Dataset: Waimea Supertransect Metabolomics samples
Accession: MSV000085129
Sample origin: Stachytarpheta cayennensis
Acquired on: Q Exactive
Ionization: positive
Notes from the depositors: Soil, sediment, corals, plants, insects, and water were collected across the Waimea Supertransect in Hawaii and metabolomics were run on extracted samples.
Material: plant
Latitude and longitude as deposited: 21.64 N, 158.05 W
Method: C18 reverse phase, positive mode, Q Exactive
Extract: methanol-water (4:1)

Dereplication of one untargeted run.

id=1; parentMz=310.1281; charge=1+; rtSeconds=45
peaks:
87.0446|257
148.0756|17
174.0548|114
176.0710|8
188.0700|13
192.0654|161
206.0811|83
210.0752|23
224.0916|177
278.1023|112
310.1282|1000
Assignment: Likely formula C15H19NO6 ([M+H]+, ion C15H20NO6+). (p = 0.73).
Peaks: 87.0446: C4H7O2+ | 148.0756: C9H10NO+ | 174.0548: C10H8NO2+ | 188.0700: C11H10NO2+ | 192.0654: C10H10NO3+ | 206.0811: C11H12NO3+ | 224.0916: C11H14NO4+ | 278.1023: C14H16NO5+ | 310.1282: precursor

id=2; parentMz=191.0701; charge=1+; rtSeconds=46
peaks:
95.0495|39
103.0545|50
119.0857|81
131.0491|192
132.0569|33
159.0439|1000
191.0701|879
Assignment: The ion is C11H11O3+. (p = 1.00).
Peaks: 103.0545: C8H7+ | 119.0857: C9H11+ | 131.0491: C9H7O+ | 159.0439: C10H7O2+ | 191.0701: precursor

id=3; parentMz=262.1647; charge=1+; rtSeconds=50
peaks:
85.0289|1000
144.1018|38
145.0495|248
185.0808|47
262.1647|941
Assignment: acylcarnitine; CAR 5:0;O; C12H23NO5; [M+H]+. The places of the oxygens and of any double bond are not determined.
Peaks: 85.0289: C4H5O2+ | 145.0495: C6H9O4+ | 185.0808: C9H13O4+ | 262.1647: precursor

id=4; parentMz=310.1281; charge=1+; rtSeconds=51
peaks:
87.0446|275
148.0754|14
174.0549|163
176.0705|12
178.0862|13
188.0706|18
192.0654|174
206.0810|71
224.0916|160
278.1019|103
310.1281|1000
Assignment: Likely formula C15H19NO6 ([M+H]+, ion C15H20NO6+). (p = 0.73).
Peaks: 87.0446: C4H7O2+ | 148.0754: C9H10NO+ | 174.0549: C10H8NO2+ | 176.0705: C10H10NO2+ | 178.0862: C10H12NO2+ | 188.0706: C11H10NO2+ | 192.0654: C10H10NO3+ | 206.0810: C11H12NO3+ | 224.0916: C11H14NO4+ | 278.1019: C14H16NO5+ | 310.1281: precursor

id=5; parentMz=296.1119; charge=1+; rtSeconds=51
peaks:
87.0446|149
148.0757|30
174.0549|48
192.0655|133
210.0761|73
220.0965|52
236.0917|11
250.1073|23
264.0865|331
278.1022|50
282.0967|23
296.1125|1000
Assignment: Likely formula C14H17NO6 ([M+H]+, ion C14H18NO6+). (p = 0.72).
Peaks: 87.0446: C4H7O2+ | 148.0757: C9H10NO+ | 174.0549: C10H8NO2+ | 192.0655: C10H10NO3+ | 210.0761: C10H12NO4+ | 220.0965: C12H14NO3+ | 250.1073: C13H16NO4+ | 264.0865: C13H14NO5+ | 278.1022: C14H16NO5+ | 296.1125: precursor
